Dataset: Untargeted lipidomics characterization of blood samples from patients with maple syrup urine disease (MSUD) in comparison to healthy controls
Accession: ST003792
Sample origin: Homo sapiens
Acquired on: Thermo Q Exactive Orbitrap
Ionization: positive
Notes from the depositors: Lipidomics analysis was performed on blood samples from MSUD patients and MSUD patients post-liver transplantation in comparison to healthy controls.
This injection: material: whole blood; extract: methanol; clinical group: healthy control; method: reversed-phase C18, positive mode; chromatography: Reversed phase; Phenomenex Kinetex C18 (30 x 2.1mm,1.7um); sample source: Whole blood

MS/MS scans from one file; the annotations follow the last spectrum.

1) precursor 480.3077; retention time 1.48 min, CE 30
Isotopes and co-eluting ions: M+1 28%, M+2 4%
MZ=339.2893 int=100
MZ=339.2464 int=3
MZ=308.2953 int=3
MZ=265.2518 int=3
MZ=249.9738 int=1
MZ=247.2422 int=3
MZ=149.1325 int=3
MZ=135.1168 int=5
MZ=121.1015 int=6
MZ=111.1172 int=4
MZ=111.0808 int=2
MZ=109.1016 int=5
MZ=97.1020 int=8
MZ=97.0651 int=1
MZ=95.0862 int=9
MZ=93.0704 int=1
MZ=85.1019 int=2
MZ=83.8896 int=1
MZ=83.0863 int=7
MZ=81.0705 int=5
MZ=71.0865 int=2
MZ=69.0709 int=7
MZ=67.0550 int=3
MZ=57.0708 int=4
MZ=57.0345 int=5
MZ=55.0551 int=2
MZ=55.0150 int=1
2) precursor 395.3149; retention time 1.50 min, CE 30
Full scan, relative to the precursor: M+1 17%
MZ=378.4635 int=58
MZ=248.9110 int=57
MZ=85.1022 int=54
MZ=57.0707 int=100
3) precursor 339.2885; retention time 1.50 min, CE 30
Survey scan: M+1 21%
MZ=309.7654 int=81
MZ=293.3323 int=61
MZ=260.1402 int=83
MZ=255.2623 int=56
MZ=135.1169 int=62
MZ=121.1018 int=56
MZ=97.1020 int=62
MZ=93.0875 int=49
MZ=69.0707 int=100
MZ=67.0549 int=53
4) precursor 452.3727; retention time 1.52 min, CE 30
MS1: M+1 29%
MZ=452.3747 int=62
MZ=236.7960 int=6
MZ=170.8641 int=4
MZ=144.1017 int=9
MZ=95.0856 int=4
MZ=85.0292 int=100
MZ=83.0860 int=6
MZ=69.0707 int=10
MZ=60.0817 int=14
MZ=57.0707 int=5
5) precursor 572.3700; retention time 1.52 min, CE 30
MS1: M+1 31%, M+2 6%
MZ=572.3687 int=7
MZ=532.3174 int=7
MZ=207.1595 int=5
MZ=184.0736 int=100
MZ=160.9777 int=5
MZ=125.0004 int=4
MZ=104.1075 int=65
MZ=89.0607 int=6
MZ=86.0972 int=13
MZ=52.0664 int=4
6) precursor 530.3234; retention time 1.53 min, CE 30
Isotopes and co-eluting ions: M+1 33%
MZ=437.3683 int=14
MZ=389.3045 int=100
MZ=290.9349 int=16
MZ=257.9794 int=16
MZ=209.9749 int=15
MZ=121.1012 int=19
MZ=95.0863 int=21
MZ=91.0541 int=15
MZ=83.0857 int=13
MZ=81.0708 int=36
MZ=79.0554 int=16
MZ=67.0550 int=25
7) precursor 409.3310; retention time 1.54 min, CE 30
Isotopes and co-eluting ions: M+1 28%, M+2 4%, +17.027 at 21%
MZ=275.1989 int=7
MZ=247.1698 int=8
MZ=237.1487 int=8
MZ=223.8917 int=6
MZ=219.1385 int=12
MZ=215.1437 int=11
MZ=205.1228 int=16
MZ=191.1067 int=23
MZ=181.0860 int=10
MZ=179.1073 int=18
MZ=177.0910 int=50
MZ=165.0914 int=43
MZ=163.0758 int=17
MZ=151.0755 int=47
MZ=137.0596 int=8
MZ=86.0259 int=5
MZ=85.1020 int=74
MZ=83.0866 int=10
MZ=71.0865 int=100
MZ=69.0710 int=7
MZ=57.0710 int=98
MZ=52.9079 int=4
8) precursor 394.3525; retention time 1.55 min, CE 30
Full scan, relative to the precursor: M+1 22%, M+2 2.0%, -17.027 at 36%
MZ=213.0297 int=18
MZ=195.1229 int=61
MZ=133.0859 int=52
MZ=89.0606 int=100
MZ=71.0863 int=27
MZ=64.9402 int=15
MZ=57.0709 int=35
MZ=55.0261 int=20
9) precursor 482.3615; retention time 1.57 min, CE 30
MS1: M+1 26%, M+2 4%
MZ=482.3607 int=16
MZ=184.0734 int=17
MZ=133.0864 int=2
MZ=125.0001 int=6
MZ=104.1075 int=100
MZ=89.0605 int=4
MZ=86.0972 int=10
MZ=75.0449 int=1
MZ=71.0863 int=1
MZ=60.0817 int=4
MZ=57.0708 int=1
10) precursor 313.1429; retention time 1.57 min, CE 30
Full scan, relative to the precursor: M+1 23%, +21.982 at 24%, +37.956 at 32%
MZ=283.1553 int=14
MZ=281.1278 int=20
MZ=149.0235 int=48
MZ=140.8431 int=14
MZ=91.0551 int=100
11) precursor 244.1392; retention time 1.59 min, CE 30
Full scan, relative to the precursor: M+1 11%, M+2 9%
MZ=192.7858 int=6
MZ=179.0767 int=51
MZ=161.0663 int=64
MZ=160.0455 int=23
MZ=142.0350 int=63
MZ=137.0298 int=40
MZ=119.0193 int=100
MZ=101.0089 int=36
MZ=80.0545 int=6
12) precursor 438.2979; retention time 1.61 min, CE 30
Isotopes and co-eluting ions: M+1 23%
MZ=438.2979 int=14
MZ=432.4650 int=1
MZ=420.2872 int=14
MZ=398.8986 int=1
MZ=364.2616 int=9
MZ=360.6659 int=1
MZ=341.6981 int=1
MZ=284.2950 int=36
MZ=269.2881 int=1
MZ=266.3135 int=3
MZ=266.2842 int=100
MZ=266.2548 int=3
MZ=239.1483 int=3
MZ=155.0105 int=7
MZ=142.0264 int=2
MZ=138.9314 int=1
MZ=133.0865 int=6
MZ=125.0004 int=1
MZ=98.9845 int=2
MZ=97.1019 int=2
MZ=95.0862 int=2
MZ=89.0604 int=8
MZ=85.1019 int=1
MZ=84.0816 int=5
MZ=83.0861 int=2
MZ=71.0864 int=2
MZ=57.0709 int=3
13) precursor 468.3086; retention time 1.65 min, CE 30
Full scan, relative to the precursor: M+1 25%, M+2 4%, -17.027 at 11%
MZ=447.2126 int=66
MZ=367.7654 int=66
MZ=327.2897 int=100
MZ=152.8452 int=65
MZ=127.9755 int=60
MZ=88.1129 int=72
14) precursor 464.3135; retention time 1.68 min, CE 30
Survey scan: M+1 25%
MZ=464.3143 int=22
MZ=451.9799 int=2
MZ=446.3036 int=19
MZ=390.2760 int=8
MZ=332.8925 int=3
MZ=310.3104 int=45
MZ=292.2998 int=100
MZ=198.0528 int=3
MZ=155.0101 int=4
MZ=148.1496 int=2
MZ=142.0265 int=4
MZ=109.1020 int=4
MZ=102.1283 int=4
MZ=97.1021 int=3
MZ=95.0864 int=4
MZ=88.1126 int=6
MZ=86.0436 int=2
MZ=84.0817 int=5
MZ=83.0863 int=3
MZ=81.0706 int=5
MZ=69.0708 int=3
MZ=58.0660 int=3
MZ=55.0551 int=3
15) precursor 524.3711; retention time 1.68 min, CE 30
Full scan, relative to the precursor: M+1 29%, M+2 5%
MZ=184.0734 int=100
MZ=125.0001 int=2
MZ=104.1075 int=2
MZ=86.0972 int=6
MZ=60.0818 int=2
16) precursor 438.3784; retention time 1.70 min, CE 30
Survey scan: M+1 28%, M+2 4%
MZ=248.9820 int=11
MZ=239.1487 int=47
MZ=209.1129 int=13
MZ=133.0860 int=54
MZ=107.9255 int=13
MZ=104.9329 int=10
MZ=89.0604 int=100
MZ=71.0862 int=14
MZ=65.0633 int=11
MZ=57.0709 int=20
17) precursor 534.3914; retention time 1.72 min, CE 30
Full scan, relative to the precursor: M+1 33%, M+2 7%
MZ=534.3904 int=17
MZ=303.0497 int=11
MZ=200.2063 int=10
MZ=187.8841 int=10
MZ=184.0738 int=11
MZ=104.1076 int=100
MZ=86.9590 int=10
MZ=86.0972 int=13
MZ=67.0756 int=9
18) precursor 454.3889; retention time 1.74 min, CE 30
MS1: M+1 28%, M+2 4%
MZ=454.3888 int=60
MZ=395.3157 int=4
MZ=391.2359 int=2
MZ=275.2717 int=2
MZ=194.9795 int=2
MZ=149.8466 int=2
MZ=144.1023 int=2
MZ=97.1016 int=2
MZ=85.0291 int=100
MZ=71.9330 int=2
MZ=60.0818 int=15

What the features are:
1 (480.3077): Fragments are those of a lysophosphatidylethanolamine. Mass fits LPE 18:1, C23H46NO7P, as [M+H]+.
Assigned peaks: 57.0345 C3H5O+ | 69.0709 C5H9+ | 81.0705 C6H9+ | 83.0863 C6H11+ | 95.0862 C7H11+ | 97.1020 C7H13+ | 109.1016 C8H13+ | 121.1015 C9H13+ | 135.1168 C10H15+ | 339.2893 C21H39O3+
2 (395.3149): Ion formula C24H43O4+; adduct and structure open.
Assigned peaks: 57.0707 C4H9+ | 85.1022 C6H13+
Ranked candidates: Sorbitan stearate, CCCCCCCCCCCCCCCCCC(=O)OCC(O)C1OCC(O)C1O as [M+H-2H2O]+ 0.30 | CC(C)C(C)(C)OC(=O)COC(=O)C1CC2CC1C(C(C)(C)C)C2C(C)(C)C as [M+H]+ 0.03 | other 0.67
3 (339.2885): Ion formula C21H39O3+; adduct and structure open.
Assigned peaks: 67.0549 C5H7+ | 69.0707 C5H9+ | 97.1020 C7H13+ | 121.1018 C9H13+ | 135.1169 C10H15+
4 (452.3727): Ion formula C27H50NO4+; adduct and structure open. Class: Fatty Acyls.
Assigned peaks: 57.0707 C4H9+ | 60.0817 C3H10N+ | 69.0707 C5H9+ | 83.0860 C6H11+ | 85.0292 C4H5O2+ | 144.1017 C7H14NO2+ | 452.3747 C27H50NO4+ (precursor)
5 (572.3700): Lipid: LPC 22:4 (C30H54NO7P, [M+H]+).
Assigned peaks: 86.0972 C5H12N+ | 104.1075 C5H14NO+ | 125.0004 C2H6O4P+ | 184.0736 C5H15NO4P+ | 207.1595 C10H23O4+ | 572.3687 C30H55NO7P+ (precursor)
6 (530.3234): LPE 22:4, C27H48NO7P, [M+H]+; lysophosphatidylethanolamine by its class-specific fragments.
Assigned peaks: 67.0550 C5H7+ | 79.0554 C6H7+ | 81.0708 C6H9+ | 83.0857 C6H11+ | 91.0541 C7H7+ | 95.0863 C7H11+ | 121.1012 C9H13+
7 (409.3310): Ion formula probably C25H45O4+. Another ion of the same compound would help confirm this.
Assigned peaks: 57.0710 C4H9+ | 69.0710 C5H9+ | 71.0865 C5H11+ | 83.0866 C6H11+ | 85.1020 C6H13+ | 137.0596 C8H9O2+ | 151.0755 C9H11O2+ | 163.0758 C10H11O2+ | 165.0914 C10H13O2+ | 177.0910 C11H13O2+ | 179.1073 C11H15O2+ | 181.0860 C10H13O3+ | 191.1067 C12H15O2+ | 205.1228 C13H17O2+ | 215.1437 C15H19O+ | 219.1385 C14H19O2+ | 237.1487 C14H21O3+
8 (394.3525): C21H48NO5+; most likely C21H44O5 as [M+NH4]+. No structure assigned. Class: Organooxygen compounds.
Assigned peaks: 57.0709 C4H9+ | 71.0863 C5H11+ | 195.1229 C8H19O5+
Ranked candidates for C21H44O5 [M+NH4]+: 2-[2-[2-(2-tridecoxyethoxy)ethoxy]ethoxy]ethanol, CCCCCCCCCCCCCOCCOCCOCCOCCO 0.30 | 2-[2-[2-[2-(11-methyldodecoxy)ethoxy]ethoxy]ethoxy]ethanol, CC(C)CCCCCCCCCCOCCOCCOCCOCCO 0.05 | other 0.65
9 (482.3615): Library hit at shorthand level: LPC O-16:0 | C24H52NO6P | [M+H]+. Branching and the place of the chain on the backbone are not determined. (ether lysophosphatidylcholine).
Assigned peaks: 57.0708 C4H9+ | 60.0817 C3H10N+ | 71.0863 C5H11+ | 75.0449 C3H7O2+ | 86.0972 C5H12N+ | 104.1075 C5H14NO+ | 125.0001 C2H6O4P+ | 184.0734 C5H15NO4P+ | 482.3607 C24H53NO6P+ (precursor)
10 (313.1429): [M+H]+ of C19H20O4: Benzyl butyl phthalate, CCCCOC(=O)c1ccccc1C(=O)OCc1ccccc1, or an isomer much like it. Class: Benzene and substituted derivatives.
Assigned peaks: 91.0551 C7H7+ | 149.0235 C8H5O3+
Ranked candidates for C19H20O4 [M+H]+: Benzyl butyl phthalate, CCCCOC(=O)c1ccccc1C(=O)OCc1ccccc1 0.90 | other 0.10
11 (244.1392): Unknown.
12 (438.2979): [M+H]+ of LPE O-16:1, C21H44NO6P; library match, given at the level the spectrum supports. Belongs to ether lysophosphatidylethanolamine.
Assigned peaks: 83.0861 C6H11+ | 84.0816 C5H10N+ | 85.1019 C6H13+ | 95.0862 C7H11+ | 97.1019 C7H13+ | 98.9845 H4O4P+ | 142.0264 C2H9NO4P+ | 155.0105 C3H8O5P+ | 266.2842 C18H36N+ | 284.2950 C18H38NO+ | 364.2616 C18H39NO4P+ (C3H6O2 lost) | 420.2872 C21H43NO5P+ (H2O lost) | 438.2979 C21H45NO6P+ (precursor)
13 (468.3086): Fragments are those of a lysophosphatidylethanolamine. Mass fits LPE 17:0, C22H46NO7P, as [M+H]+. The spectrum gives chain length, not branching or attachment site.
Assigned peaks: 88.1129 C5H14N+ | 327.2897 C20H39O3+
14 (464.3135): C23H47NO6P+; most likely C23H46NO6P as [M+H]+. No structure assigned. Class: Glycerophospholipids.
Assigned peaks: 81.0706 C6H9+ | 84.0817 C5H10N+ | 88.1126 C5H14N+ | 102.1283 C6H16N+ | 292.2998 C20H38N+ | 310.3104 C20H40NO+ | 446.3036 C23H45NO5P+ (H2O lost) | 464.3143 C23H47NO6P+ (precursor)
Ranked candidates for C23H46NO6P [M+H]+: CCCCCC=CCC=CCCCCCCCCNCCOP(=O)(O)OCC(O)CO (in silico) 0.13 | other 0.87
15 (524.3711): Ion formula C26H55NO7P+; adduct and structure open. Class: Glycerophospholipids.
Assigned peaks: 86.0972 C5H12N+ | 184.0734 C5H15NO4P+
16 (438.3784): C23H52NO6+; most likely C23H48O6 as [M+NH4]+. No structure assigned. Class: Organooxygen compounds.
Assigned peaks: 57.0709 C4H9+ | 71.0862 C5H11+
Ranked candidates for C23H48O6 [M+NH4]+: 2-[2-[2-[2-(2-tridecoxyethoxy)ethoxy]ethoxy]ethoxy]ethanol, CCCCCCCCCCCCCOCCOCCOCCOCCOCCO 0.30 | other 0.70
17 (534.3914): Ion formula C28H57NO6P+; adduct and structure open. Class: Glycerophospholipids.
Assigned peaks: 86.0972 C5H12N+ | 104.1076 C5H14NO+ | 184.0738 C5H15NO4P+ | 534.3904 C28H57NO6P+ (precursor)
18 (454.3889): [M+H]+ of CAR 20:1, C27H51NO4 (rule-based lipid annotation).
Assigned peaks: 60.0818 C3H10N+ | 85.0291 C4H5O2+ | 395.3157 C24H43O4+ (C3H9N lost) | 454.3888 C27H52NO4+ (precursor)
